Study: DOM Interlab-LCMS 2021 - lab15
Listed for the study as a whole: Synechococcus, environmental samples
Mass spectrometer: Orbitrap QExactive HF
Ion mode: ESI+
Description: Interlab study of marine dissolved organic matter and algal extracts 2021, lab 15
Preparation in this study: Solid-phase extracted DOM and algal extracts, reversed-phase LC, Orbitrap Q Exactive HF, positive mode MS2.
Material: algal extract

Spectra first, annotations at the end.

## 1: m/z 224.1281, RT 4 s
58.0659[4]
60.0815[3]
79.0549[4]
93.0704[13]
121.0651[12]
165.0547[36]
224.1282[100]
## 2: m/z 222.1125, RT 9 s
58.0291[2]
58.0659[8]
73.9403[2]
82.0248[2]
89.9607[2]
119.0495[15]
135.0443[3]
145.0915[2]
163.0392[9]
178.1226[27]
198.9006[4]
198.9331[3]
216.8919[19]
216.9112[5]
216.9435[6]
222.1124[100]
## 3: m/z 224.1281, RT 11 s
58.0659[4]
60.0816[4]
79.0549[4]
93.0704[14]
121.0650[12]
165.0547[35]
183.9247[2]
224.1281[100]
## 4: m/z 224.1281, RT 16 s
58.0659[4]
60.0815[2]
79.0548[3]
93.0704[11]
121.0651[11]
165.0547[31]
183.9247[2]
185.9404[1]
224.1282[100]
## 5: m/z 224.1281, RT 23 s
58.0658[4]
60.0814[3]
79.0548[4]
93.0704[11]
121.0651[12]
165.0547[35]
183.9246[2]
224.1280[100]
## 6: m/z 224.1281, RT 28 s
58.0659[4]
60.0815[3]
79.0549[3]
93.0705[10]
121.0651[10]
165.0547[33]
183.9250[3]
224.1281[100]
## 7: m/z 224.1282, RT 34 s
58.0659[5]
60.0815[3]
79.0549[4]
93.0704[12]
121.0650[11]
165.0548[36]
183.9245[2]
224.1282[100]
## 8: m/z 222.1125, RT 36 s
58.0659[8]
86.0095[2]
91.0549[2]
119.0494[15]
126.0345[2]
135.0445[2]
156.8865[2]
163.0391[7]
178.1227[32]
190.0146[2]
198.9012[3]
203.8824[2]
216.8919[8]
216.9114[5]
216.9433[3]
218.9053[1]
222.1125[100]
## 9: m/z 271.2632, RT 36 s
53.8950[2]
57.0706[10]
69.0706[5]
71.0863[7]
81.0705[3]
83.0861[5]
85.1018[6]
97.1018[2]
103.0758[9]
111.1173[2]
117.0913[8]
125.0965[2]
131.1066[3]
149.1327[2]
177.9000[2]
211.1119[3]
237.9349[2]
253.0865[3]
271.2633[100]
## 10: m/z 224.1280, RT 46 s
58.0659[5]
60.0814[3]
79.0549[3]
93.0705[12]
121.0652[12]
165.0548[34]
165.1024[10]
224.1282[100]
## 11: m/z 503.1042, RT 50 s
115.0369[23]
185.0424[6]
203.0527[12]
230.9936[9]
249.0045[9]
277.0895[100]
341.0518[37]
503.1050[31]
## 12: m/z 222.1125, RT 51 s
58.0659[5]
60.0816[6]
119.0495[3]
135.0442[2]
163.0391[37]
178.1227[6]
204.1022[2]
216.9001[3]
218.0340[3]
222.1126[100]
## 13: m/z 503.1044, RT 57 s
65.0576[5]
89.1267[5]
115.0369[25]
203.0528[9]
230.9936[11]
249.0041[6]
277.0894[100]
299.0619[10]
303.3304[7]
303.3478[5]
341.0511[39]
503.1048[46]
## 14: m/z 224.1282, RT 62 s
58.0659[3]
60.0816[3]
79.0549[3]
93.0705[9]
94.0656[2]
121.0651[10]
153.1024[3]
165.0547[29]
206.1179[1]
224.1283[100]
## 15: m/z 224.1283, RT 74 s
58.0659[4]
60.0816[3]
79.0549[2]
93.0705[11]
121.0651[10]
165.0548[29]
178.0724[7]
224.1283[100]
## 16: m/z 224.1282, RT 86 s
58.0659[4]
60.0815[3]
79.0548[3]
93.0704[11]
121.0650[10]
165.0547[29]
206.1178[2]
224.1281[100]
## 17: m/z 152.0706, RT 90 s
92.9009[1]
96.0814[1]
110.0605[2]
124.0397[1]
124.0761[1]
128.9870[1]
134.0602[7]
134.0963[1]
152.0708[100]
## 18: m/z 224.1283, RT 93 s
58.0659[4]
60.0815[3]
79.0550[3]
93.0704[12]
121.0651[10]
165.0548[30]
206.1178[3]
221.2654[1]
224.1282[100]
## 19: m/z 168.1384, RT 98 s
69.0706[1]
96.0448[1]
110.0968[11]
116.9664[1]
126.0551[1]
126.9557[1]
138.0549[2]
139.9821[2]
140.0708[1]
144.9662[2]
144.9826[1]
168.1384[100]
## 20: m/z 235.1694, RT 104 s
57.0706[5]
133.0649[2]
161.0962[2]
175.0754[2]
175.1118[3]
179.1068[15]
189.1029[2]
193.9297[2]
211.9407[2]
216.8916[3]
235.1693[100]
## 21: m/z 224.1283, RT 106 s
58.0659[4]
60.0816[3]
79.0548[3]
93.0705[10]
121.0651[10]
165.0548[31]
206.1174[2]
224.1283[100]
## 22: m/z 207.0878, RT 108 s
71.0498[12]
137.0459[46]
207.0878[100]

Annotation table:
1 (224.1281): Ion formula C12H18NO3+; adduct and structure open.
Annotated peaks: 58.0659 C3H8N+; 60.0815 C3H10N+; 79.0549 C6H7+; 93.0704 C7H9+; 121.0651 C8H9O+; 165.0547 C9H9O3+; 224.1282 precursor
2 (222.1125): Ion formula C12H16NO3+; adduct and structure open.
Annotated peaks: 58.0291 C2H4NO+; 58.0659 C3H8N+; 119.0495 C8H7O+; 135.0443 C8H7O2+; 163.0392 C9H7O3+; 178.1226 C11H16NO+; 222.1124 precursor
3 (224.1281): Ion formula C12H18NO3+; adduct and structure open. (p = 1.00).
Annotated peaks: 58.0659 C3H8N+; 60.0816 C3H10N+; 79.0549 C6H7+; 93.0704 C7H9+; 121.0650 C8H9O+; 165.0547 C9H9O3+; 224.1281 precursor
Chance of each structure for C12H18NO3 [M]+: tyrosine betaine, C[N+](C)(C)C(Cc1ccc(O)cc1)C(=O)O 10%; C[N+](C)(C)CC(OC(=O)O)c1ccccc1 (in silico) 5%; something else 85%
4 (224.1281): Ion formula C12H18NO3+; adduct and structure open.
Annotated peaks: 58.0659 C3H8N+; 60.0815 C3H10N+; 79.0548 C6H7+; 93.0704 C7H9+; 121.0651 C8H9O+; 165.0547 C9H9O3+; 224.1282 precursor
Chance of each structure for C12H18NO3 [M]+: tyrosine betaine, C[N+](C)(C)C(Cc1ccc(O)cc1)C(=O)O 10%; C[N+](C)(C)CC(OC(=O)O)c1ccccc1 (in silico) 5%; something else 85%
5 (224.1281): Ion formula C12H18NO3+; adduct and structure open. (p = 1.00).
Annotated peaks: 58.0658 C3H8N+; 60.0814 C3H10N+; 79.0548 C6H7+; 93.0704 C7H9+; 121.0651 C8H9O+; 165.0547 C9H9O3+; 224.1280 precursor
6 (224.1281): Ion formula C12H18NO3+; adduct and structure open.
Annotated peaks: 58.0659 C3H8N+; 60.0815 C3H10N+; 79.0549 C6H7+; 93.0705 C7H9+; 121.0651 C8H9O+; 165.0547 C9H9O3+; 224.1281 precursor
Chance of each structure for C12H18NO3 [M]+: tyrosine betaine, C[N+](C)(C)C(Cc1ccc(O)cc1)C(=O)O 10%; C[N+](C)(C)CC(OC(=O)O)c1ccccc1 (in silico) 5%; something else 85%
7 (224.1282): Ion formula C12H18NO3+; adduct and structure open. (p = 1.00).
Annotated peaks: 58.0659 C3H8N+; 60.0815 C3H10N+; 79.0549 C6H7+; 93.0704 C7H9+; 121.0650 C8H9O+; 165.0548 C9H9O3+; 224.1282 precursor
Chance of each structure for C12H18NO3 [M]+: tyrosine betaine, C[N+](C)(C)C(Cc1ccc(O)cc1)C(=O)O 10%; C[N+](C)(C)CC(OC(=O)O)c1ccccc1 (in silico) 5%; something else 85%
8 (222.1125): Ion formula C12H16NO3+; adduct and structure open.
Annotated peaks: 58.0659 C3H8N+; 91.0549 C7H7+; 119.0494 C8H7O+; 135.0445 C8H7O2+; 163.0391 C9H7O3+; 178.1227 C11H16NO+; 222.1125 precursor
9 (271.2632): Likely formula C17H34O2 ([M+H]+, ion C17H35O2+).
Annotated peaks: 57.0706 C4H9+; 69.0706 C5H9+; 71.0863 C5H11+; 81.0705 C6H9+; 83.0861 C6H11+; 85.1018 C6H13+; 97.1018 C7H13+; 103.0758 C5H11O2+; 111.1173 C8H15+; 117.0913 C6H13O2+; 125.0965 C8H13O+; 131.1066 C7H15O2+; 149.1327 C11H17+; 271.2633 precursor
10 (224.1280): Ion formula C12H18NO3+; adduct and structure open. (p = 1.00).
Annotated peaks: 58.0659 C3H8N+; 60.0814 C3H10N+; 79.0549 C6H7+; 93.0705 C7H9+; 121.0652 C8H9O+; 165.0548 C9H9O3+; 224.1282 precursor
Chance of each structure for C12H18NO3 [M]+: tyrosine betaine, C[N+](C)(C)C(Cc1ccc(O)cc1)C(=O)O 10%; C[N+](C)(C)CC(OC(=O)O)c1ccccc1 (in silico) 5%; something else 85%
11 (503.1042): Likely formula C15H28O15S ([M+Na]+, ion C15H28NaO15S+). Class: Glycerolipids.
Annotated peaks: 115.0369 C3H8NaO3+; 277.0895 C9H18NaO8+; 341.0518 C9H18NaO10S+; 503.1050 precursor
12 (222.1125): Ion formula C12H16NO3+; adduct and structure open.
Annotated peaks: 58.0659 C3H8N+; 60.0816 C3H10N+; 119.0495 C8H7O+; 135.0442 C8H7O2+; 163.0391 C9H7O3+; 178.1227 C11H16NO+; 204.1022 C12H14NO2+; 222.1126 precursor
13 (503.1044): Likely formula C15H28O15S ([M+Na]+, ion C15H28NaO15S+). (p = 0.95).
Annotated peaks: 115.0369 C3H8NaO3+; 277.0894 C9H18NaO8+; 299.0619 C9H15O11+; 341.0511 C9H18NaO10S+; 503.1048 precursor
14 (224.1282): Ion formula C12H18NO3+; adduct and structure open.
Annotated peaks: 58.0659 C3H8N+; 60.0816 C3H10N+; 79.0549 C6H7+; 93.0705 C7H9+; 94.0656 C6H8N+; 121.0651 C8H9O+; 165.0547 C9H9O3+; 206.1179 C12H16NO2+; 224.1283 precursor
15 (224.1283): Ion formula C12H18NO3+; adduct and structure open. (p = 1.00).
Annotated peaks: 58.0659 C3H8N+; 60.0816 C3H10N+; 79.0549 C6H7+; 93.0705 C7H9+; 121.0651 C8H9O+; 165.0548 C9H9O3+; 224.1283 precursor
Chance of each structure for C12H18NO3 [M]+: tyrosine betaine, C[N+](C)(C)C(Cc1ccc(O)cc1)C(=O)O 10%; C[N+](C)(C)CC(OC(=O)O)c1ccccc1 (in silico) 5%; something else 85%
16 (224.1282): Ion formula C12H18NO3+; adduct and structure open.
Annotated peaks: 58.0659 C3H8N+; 60.0815 C3H10N+; 79.0548 C6H7+; 93.0704 C7H9+; 121.0650 C8H9O+; 165.0547 C9H9O3+; 206.1178 C12H16NO2+; 224.1281 precursor
17 (152.0706): Ion formula C8H10NO2+; adduct and structure open.
Annotated peaks: 96.0814 C6H10N+; 110.0605 C6H8NO+; 124.0397 C6H6NO2+; 124.0761 C7H10NO+; 134.0602 C8H8NO+; 152.0708 precursor
Chance of each structure for C8H11NO3 [M+H-H2O]+: pyridoxine, Cc1ncc(CO)c(CO)c1O 30%; something else 70%
18 (224.1283): Ion formula C12H18NO3+; adduct and structure open. (p = 1.00).
Annotated peaks: 58.0659 C3H8N+; 60.0815 C3H10N+; 79.0550 C6H7+; 93.0704 C7H9+; 121.0651 C8H9O+; 165.0548 C9H9O3+; 206.1178 C12H16NO2+; 224.1282 precursor
19 (168.1384): Ion formula C10H18NO+; adduct and structure open.
Annotated peaks: 69.0706 C5H9+; 96.0448 C5H6NO+; 110.0968 C7H12N+; 168.1384 precursor
20 (235.1694): Likely formula C15H22O2 ([M+H]+, ion C15H23O2+).
Annotated peaks: 57.0706 C4H9+; 133.0649 C9H9O+; 161.0962 C11H13O+; 175.1118 C12H15O+; 179.1068 C11H15O2+; 235.1693 precursor
Chance of each structure for C15H22O2 [M+H]+: CCc1ccc(C(=O)OC(CC)C(C)C)cc1 49%; 3,5-Ditert-butyl-4-hydroxybenzaldehyde, CC(C)(C)c1cc(C=O)cc(C(C)(C)C)c1O 6%; something else 45%
21 (224.1283): Ion formula C12H18NO3+; adduct and structure open. (p = 1.00).
Annotated peaks: 58.0659 C3H8N+; 60.0816 C3H10N+; 79.0548 C6H7+; 93.0705 C7H9+; 121.0651 C8H9O+; 165.0548 C9H9O3+; 206.1174 C12H16NO2+; 224.1283 precursor
22 (207.0878): Likely formula C9H10N4O2 ([M+H]+, ion C9H11N4O2+). (p = 0.94).
Annotated peaks: 71.0498 C4H7O+; 137.0459 C5H5N4O+; 207.0878 precursor
Chance of each structure for C9H10N4O2 [M+H]+: CC(=O)CCn1cnc2c(=O)[nH]cnc21 (in silico) 13%; CC(=O)CCn1cnc2nc[nH]c(=O)c21 (in silico) 7%; 9-(oxolan-2-yl)-1H-purin-6-one, O=c1[nH]cnc2c1ncn2C1CCCO1 4%; something else 76%
